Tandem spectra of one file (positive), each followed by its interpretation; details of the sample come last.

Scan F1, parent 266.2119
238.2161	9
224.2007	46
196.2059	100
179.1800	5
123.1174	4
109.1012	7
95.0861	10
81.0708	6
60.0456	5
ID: Ion formula C16H28NO2+; adduct and structure open. Estimated probability 0.93. Retention 64.9 min.
Annotated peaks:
  81.0708 = C6H9+
  95.0861 = C7H11+
  109.1012 = C8H13+
  123.1174 = C9H15+
  179.1800 = C13H23+ (loss of C3H5NO2)
  196.2059 = C13H26N+ (loss of C3H2O2)
  224.2007 = C14H26NO+ (loss of C2H2O)
  238.2161 = C15H28NO+ (loss of CO)

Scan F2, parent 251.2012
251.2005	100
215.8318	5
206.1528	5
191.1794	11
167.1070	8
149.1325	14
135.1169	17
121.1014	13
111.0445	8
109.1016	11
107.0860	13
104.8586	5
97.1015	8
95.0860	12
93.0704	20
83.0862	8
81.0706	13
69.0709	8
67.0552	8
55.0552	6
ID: C16H27O2+; most likely C16H26O2 as [M+H]+. No structure assigned. Estimated probability 0.87. Retention 64.1 min.
Annotated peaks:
  55.0552 = C4H7+
  67.0552 = C5H7+
  69.0709 = C5H9+
  81.0706 = C6H9+
  83.0862 = C6H11+
  93.0704 = C7H9+
  95.0860 = C7H11+
  97.1015 = C7H13+
  107.0860 = C8H11+
  109.1016 = C8H13+
  111.0445 = C6H7O2+
  121.1014 = C9H13+
  135.1169 = C10H15+
  149.1325 = C11H17+
  167.1070 = C10H15O2+ (loss of C6H12)
  191.1794 = C14H23+ (loss of C2H4O2)
  251.2005 = precursor
Chance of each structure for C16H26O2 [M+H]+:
  Sclareolide, CC1(C)CCCC2(C)C1CCC1(C)OC(=O)CC12 (0.10)
  none of these (0.90)

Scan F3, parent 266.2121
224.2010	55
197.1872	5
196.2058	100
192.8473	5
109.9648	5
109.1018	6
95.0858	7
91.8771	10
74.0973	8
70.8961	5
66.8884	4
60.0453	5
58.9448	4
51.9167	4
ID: Ion formula C16H28NO2+; adduct and structure open. Estimated probability 0.93. Retention 64.7 min.
Annotated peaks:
  60.0453 = C2H6NO+
  74.0973 = C4H12N+
  95.0858 = C7H11+
  109.1018 = C8H13+
  196.2058 = C13H26N+ (loss of C3H2O2)
  224.2010 = C14H26NO+ (loss of C2H2O)

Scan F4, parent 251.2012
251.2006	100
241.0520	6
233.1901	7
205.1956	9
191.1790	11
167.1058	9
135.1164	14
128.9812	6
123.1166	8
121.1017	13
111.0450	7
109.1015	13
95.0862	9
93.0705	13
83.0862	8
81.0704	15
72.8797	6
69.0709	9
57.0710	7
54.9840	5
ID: Ion formula C16H27O2+; adduct and structure open. Estimated probability 1.00. Retention 64.2 min.
Annotated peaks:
  57.0710 = C4H9+
  69.0709 = C5H9+
  81.0704 = C6H9+
  83.0862 = C6H11+
  93.0705 = C7H9+
  95.0862 = C7H11+
  109.1015 = C8H13+
  111.0450 = C6H7O2+
  121.1017 = C9H13+
  123.1166 = C9H15+
  135.1164 = C10H15+
  191.1790 = C14H23+ (loss of C2H4O2)
  205.1956 = C15H25+ (loss of CH2O2)
  233.1901 = C16H25O+ (loss of H2O)
  251.2006 = precursor

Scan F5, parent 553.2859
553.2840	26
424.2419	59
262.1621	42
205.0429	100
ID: Unknown. Retention 64.0 min.

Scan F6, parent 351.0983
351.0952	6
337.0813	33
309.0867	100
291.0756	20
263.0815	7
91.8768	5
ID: C19H15N2O5+; most likely C19H14N2O5 as [M+H]+. No structure assigned. Estimated probability 1.00. Retention 64.1 min.
Annotated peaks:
  263.0815 = C16H11N2O2+ (loss of C3H4O3)
  291.0756 = C17H11N2O3+ (loss of C2H4O2)
  309.0867 = C17H13N2O4+ (loss of C2H2O)
  337.0813 = C18H13N2O5+ (loss of CH2)
  351.0952 = precursor
Chance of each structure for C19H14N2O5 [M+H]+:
  COC(=O)c1cc2c([nH]c3ccccc32)c(-c2ccc(C(=O)OC)o2)n1 (in silico) (0.16)
  none of these (0.84)

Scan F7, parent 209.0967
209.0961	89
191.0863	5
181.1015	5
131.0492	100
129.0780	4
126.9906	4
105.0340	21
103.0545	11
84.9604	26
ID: Chalcone, O=C(C=Cc1ccccc1)c1ccccc1; C15H12O, [M+H]+. No standard was run. Class: Linear 1,3-diarylpropanoids. Estimated probability 0.97. Retention 63.8 min.
Annotated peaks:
  103.0545 = C8H7+ (*C=Cc1ccccc1)
  105.0340 = C7H5O+ benzoyl
  131.0492 = C9H7O+ (loss of C6H6)
  181.1015 = C14H13+ (loss of CO)
  191.0863 = C15H11+ (loss of H2O)
  209.0961 = precursor
Chance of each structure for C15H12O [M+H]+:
  Chalcone, O=C(C=Cc1ccccc1)c1ccccc1 (0.97)
  none of these (0.03)

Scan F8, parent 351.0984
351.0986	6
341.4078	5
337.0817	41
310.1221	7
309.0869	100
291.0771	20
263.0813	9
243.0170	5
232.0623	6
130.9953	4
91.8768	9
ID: C19H15N2O5+; most likely C19H14N2O5 as [M+H]+. No structure assigned. Estimated probability 0.99. Retention 64.3 min.
Annotated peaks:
  263.0813 = C16H11N2O2+ (loss of C3H4O3)
  291.0771 = C17H11N2O3+ (loss of C2H4O2)
  309.0869 = C17H13N2O4+ (loss of C2H2O)
  337.0817 = C18H13N2O5+ (loss of CH2)
  351.0986 = precursor
Chance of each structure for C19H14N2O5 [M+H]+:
  COC(=O)c1cc2c([nH]c3ccccc32)c(-c2ccc(C(=O)OC)o2)n1 (in silico) (0.16)
  none of these (0.84)

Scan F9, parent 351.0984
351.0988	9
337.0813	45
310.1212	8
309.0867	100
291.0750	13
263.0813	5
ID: C19H15N2O5+; most likely C19H14N2O5 as [M+H]+. No structure assigned. Estimated probability 1.00. Retention 64.2 min.
Annotated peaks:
  263.0813 = C16H11N2O2+ (loss of C3H4O3)
  309.0867 = C17H13N2O4+ (loss of C2H2O)
  337.0813 = C18H13N2O5+ (loss of CH2)
  351.0988 = precursor
Chance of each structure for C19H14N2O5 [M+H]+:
  COC(=O)c1cc2c([nH]c3ccccc32)c(-c2ccc(C(=O)OC)o2)n1 (in silico) (0.16)
  none of these (0.84)

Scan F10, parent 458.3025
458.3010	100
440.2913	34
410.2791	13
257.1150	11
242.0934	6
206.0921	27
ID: Ion formula C26H40N3O4+; adduct and structure open. Estimated probability 0.98. Retention 63.5 min.
Annotated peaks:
  206.0921 = C10H12N3O2+
  242.0934 = C13H12N3O2+
  410.2791 = C25H36N3O2+ (loss of CH4O2)
  440.2913 = C26H38N3O3+ (loss of H2O)
  458.3010 = precursor

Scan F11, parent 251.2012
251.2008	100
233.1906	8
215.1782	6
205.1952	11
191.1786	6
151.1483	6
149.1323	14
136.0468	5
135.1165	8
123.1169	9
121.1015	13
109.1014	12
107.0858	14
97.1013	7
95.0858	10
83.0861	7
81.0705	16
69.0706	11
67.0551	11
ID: C16H27O2+; most likely C16H26O2 as [M+H]+. No structure assigned. Estimated probability 0.85. Retention 64.1 min.
Annotated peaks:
  67.0551 = C5H7+
  69.0706 = C5H9+
  81.0705 = C6H9+
  83.0861 = C6H11+
  95.0858 = C7H11+
  97.1013 = C7H13+
  107.0858 = C8H11+
  109.1014 = C8H13+
  121.1015 = C9H13+
  123.1169 = C9H15+
  135.1165 = C10H15+
  149.1323 = C11H17+
  151.1483 = C11H19+
  205.1952 = C15H25+ (loss of CH2O2)
  233.1906 = C16H25O+ (loss of H2O)
  251.2008 = precursor

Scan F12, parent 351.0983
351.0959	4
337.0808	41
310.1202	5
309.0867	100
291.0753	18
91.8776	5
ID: C19H15N2O5+; most likely C19H14N2O5 as [M+H]+. No structure assigned. Estimated probability 0.99. Retention 64.0 min.
Annotated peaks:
  309.0867 = C17H13N2O4+ (loss of C2H2O)
  337.0808 = C18H13N2O5+ (loss of CH2)
  351.0959 = precursor
Chance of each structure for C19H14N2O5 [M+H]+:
  COC(=O)c1cc2c([nH]c3ccccc32)c(-c2ccc(C(=O)OC)o2)n1 (in silico) (0.16)
  none of these (0.84)

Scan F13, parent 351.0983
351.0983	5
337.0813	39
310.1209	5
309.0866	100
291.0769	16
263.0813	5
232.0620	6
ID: C19H15N2O5+; most likely C19H14N2O5 as [M+H]+. No structure assigned. Estimated probability 1.00. Retention 64.1 min.
Annotated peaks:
  232.0620 = C12H10NO4+
  263.0813 = C16H11N2O2+ (loss of C3H4O3)
  291.0769 = C17H11N2O3+ (loss of C2H4O2)
  309.0866 = C17H13N2O4+ (loss of C2H2O)
  337.0813 = C18H13N2O5+ (loss of CH2)
  351.0983 = precursor
Chance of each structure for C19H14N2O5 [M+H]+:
  COC(=O)c1cc2c([nH]c3ccccc32)c(-c2ccc(C(=O)OC)o2)n1 (in silico) (0.16)
  none of these (0.84)

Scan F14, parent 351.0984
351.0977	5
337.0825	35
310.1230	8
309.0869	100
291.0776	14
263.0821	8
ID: C19H15N2O5+; most likely C19H14N2O5 as [M+H]+. No structure assigned. Estimated probability 1.00. Retention 64.0 min.
Annotated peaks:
  263.0821 = C16H11N2O2+ (loss of C3H4O3)
  291.0776 = C17H11N2O3+ (loss of C2H4O2)
  309.0869 = C17H13N2O4+ (loss of C2H2O)
  337.0825 = C18H13N2O5+ (loss of CH2)
  351.0977 = precursor
Chance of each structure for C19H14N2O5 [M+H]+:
  COC(=O)c1cc2c([nH]c3ccccc32)c(-c2ccc(C(=O)OC)o2)n1 (in silico) (0.16)
  none of these (0.84)

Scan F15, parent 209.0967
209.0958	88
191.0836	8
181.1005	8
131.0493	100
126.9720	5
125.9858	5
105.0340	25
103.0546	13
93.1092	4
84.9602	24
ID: Chalcone, O=C(C=Cc1ccccc1)c1ccccc1; C15H12O, [M+H]+. No standard was run. Class: Linear 1,3-diarylpropanoids. Estimated probability 0.97. Retention 63.8 min.
Annotated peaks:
  103.0546 = C8H7+ (*C=Cc1ccccc1)
  105.0340 = C7H5O+ benzoyl
  131.0493 = C9H7O+ (loss of C6H6)
  209.0958 = precursor
Chance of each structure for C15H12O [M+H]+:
  Chalcone, O=C(C=Cc1ccccc1)c1ccccc1 (0.97)
  none of these (0.03)

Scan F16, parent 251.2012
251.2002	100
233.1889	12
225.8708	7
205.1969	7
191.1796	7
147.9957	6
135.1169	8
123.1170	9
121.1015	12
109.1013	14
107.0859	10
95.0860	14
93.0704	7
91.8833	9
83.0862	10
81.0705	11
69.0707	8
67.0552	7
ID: Ion formula C16H27O2+; adduct and structure open. Estimated probability 1.00. Retention 64.0 min.
Annotated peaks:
  67.0552 = C5H7+
  69.0707 = C5H9+
  81.0705 = C6H9+
  83.0862 = C6H11+
  93.0704 = C7H9+
  95.0860 = C7H11+
  107.0859 = C8H11+
  109.1013 = C8H13+
  121.1015 = C9H13+
  123.1170 = C9H15+
  135.1169 = C10H15+
  191.1796 = C14H23+ (loss of C2H4O2)
  251.2002 = precursor
Chance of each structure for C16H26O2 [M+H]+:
  Sclareolide, CC1(C)CCCC2(C)C1CCC1(C)OC(=O)CC12 (0.30)
  1-oxacycloheptadec-13-yn-2-one, O=C1CCCCCCCCCCC#CCCCO1 (0.06)
  none of these (0.64)

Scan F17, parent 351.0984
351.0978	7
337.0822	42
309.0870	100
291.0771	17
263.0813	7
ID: C19H15N2O5+; most likely C19H14N2O5 as [M+H]+. No structure assigned. Estimated probability 1.00. Retention 64.2 min.
Annotated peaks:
  263.0813 = C16H11N2O2+ (loss of C3H4O3)
  291.0771 = C17H11N2O3+ (loss of C2H4O2)
  309.0870 = C17H13N2O4+ (loss of C2H2O)
  337.0822 = C18H13N2O5+ (loss of CH2)
  351.0978 = precursor
Chance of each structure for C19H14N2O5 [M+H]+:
  COC(=O)c1cc2c([nH]c3ccccc32)c(-c2ccc(C(=O)OC)o2)n1 (in silico) (0.16)
  none of these (0.84)

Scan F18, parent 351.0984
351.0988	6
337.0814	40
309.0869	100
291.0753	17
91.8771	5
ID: C19H15N2O5+; most likely C19H14N2O5 as [M+H]+. No structure assigned. Estimated probability 0.99. Retention 64.2 min.
Annotated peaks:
  309.0869 = C17H13N2O4+ (loss of C2H2O)
  337.0814 = C18H13N2O5+ (loss of CH2)
  351.0988 = precursor
Chance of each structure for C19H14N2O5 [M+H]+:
  COC(=O)c1cc2c([nH]c3ccccc32)c(-c2ccc(C(=O)OC)o2)n1 (in silico) (0.16)
  none of these (0.84)

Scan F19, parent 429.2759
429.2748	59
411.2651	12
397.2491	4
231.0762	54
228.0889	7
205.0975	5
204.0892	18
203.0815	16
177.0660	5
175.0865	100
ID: Best formula C25H36N2O4 as [M+H]+; not identified further. Retention 64.8 min.
Annotated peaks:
  175.0865 = C10H11N2O+
  177.0660 = C9H9N2O2+
  203.0815 = C11H11N2O2+
  204.0892 = C11H12N2O2+•
  205.0975 = C11H13N2O2+
  231.0762 = C12H11N2O3+
  397.2491 = C24H33N2O3+ (loss of CH4O)
  411.2651 = C25H35N2O3+ (loss of H2O)
  429.2748 = precursor

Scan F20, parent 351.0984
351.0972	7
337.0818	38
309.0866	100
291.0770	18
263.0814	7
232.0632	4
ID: C19H15N2O5+; most likely C19H14N2O5 as [M+H]+. No structure assigned. Estimated probability 1.00. Retention 64.1 min.
Annotated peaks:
  263.0814 = C16H11N2O2+ (loss of C3H4O3)
  291.0770 = C17H11N2O3+ (loss of C2H4O2)
  309.0866 = C17H13N2O4+ (loss of C2H2O)
  337.0818 = C18H13N2O5+ (loss of CH2)
  351.0972 = precursor
Chance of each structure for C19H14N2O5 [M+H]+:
  COC(=O)c1cc2c([nH]c3ccccc32)c(-c2ccc(C(=O)OC)o2)n1 (in silico) (0.16)
  none of these (0.84)

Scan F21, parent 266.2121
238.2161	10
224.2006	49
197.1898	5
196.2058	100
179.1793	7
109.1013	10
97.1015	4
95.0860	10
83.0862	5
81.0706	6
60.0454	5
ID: Ion formula C16H28NO2+; adduct and structure open. Estimated probability 0.93. Retention 64.8 min.
Annotated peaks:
  60.0454 = C2H6NO+
  81.0706 = C6H9+
  83.0862 = C6H11+
  95.0860 = C7H11+
  97.1015 = C7H13+
  109.1013 = C8H13+
  179.1793 = C13H23+ (loss of C3H5NO2)
  196.2058 = C13H26N+ (loss of C3H2O2)
  197.1898 = C13H25O+ (loss of C3H3NO)
  224.2006 = C14H26NO+ (loss of C2H2O)
  238.2161 = C15H28NO+ (loss of CO)

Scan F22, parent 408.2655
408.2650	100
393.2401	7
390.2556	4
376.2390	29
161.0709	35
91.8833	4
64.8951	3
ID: Ion formula probably C25H34N3O2+. Estimated probability 0.70. Retention 64.3 min.
Annotated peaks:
  161.0709 = C9H9N2O+
  376.2390 = C24H30N3O+ (loss of CH4O)
  390.2556 = C25H32N3O+ (loss of H2O)
  393.2401 = C24H31N3O2+•
  408.2650 = precursor
Chance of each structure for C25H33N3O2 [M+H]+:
  COc1cc(-c2ccc[nH]2)[nH]c1C=C1C=CC(CCCCCCCCCC(C)=O)=N1 (0.26)
  Premarineosin A, COC1=CC(c2ccc[nH]2)=NC12OC(C)CC1CCCCCCCc3ccc([nH]3)C12 (0.12)
  CCC(O)CC1CCCCCCc2cc1c(C=C1N=C(c3ccc[nH]3)C=C1OC)[nH]2 (0.06)
  none of these (0.56)

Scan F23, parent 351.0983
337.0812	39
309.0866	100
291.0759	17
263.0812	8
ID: C19H15N2O5+; most likely C19H14N2O5 as [M+H]+. No structure assigned. Estimated probability 1.00. Retention 64.2 min.
Annotated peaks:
  263.0812 = C16H11N2O2+ (loss of C3H4O3)
  291.0759 = C17H11N2O3+ (loss of C2H4O2)
  309.0866 = C17H13N2O4+ (loss of C2H2O)
  337.0812 = C18H13N2O5+ (loss of CH2)
Chance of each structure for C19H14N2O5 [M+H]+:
  COC(=O)c1cc2c([nH]c3ccccc32)c(-c2ccc(C(=O)OC)o2)n1 (in silico) (0.16)
  none of these (0.84)

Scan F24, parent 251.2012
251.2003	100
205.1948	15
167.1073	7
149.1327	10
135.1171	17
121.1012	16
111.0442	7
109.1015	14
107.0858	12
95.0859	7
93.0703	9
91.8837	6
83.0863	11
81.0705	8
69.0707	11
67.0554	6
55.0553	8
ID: Ion formula C16H27O2+; adduct and structure open. Estimated probability 1.00. Retention 64.1 min.
Annotated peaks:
  55.0553 = C4H7+
  67.0554 = C5H7+
  69.0707 = C5H9+
  81.0705 = C6H9+
  83.0863 = C6H11+
  93.0703 = C7H9+
  95.0859 = C7H11+
  107.0858 = C8H11+
  109.1015 = C8H13+
  111.0442 = C6H7O2+
  121.1012 = C9H13+
  135.1171 = C10H15+
  149.1327 = C11H17+
  167.1073 = C10H15O2+ (loss of C6H12)
  205.1948 = C15H25+ (loss of CH2O2)
  251.2003 = precursor

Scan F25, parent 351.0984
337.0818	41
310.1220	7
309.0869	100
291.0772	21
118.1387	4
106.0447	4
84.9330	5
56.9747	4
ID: C19H15N2O5+; most likely C19H14N2O5 as [M+H]+. No structure assigned. Estimated probability 0.99. Retention 64.0 min.
Annotated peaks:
  291.0772 = C17H11N2O3+ (loss of C2H4O2)
  309.0869 = C17H13N2O4+ (loss of C2H2O)
  337.0818 = C18H13N2O5+ (loss of CH2)
Chance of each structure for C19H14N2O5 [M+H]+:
  COC(=O)c1cc2c([nH]c3ccccc32)c(-c2ccc(C(=O)OC)o2)n1 (in silico) (0.16)
  none of these (0.84)

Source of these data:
Organism or sample type: Streptomyces coelicolor
Instrument: Diones UltiMate 3000
Preparation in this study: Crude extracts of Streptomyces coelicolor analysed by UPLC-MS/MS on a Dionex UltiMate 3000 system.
Dataset: Streptomyces data August 2019
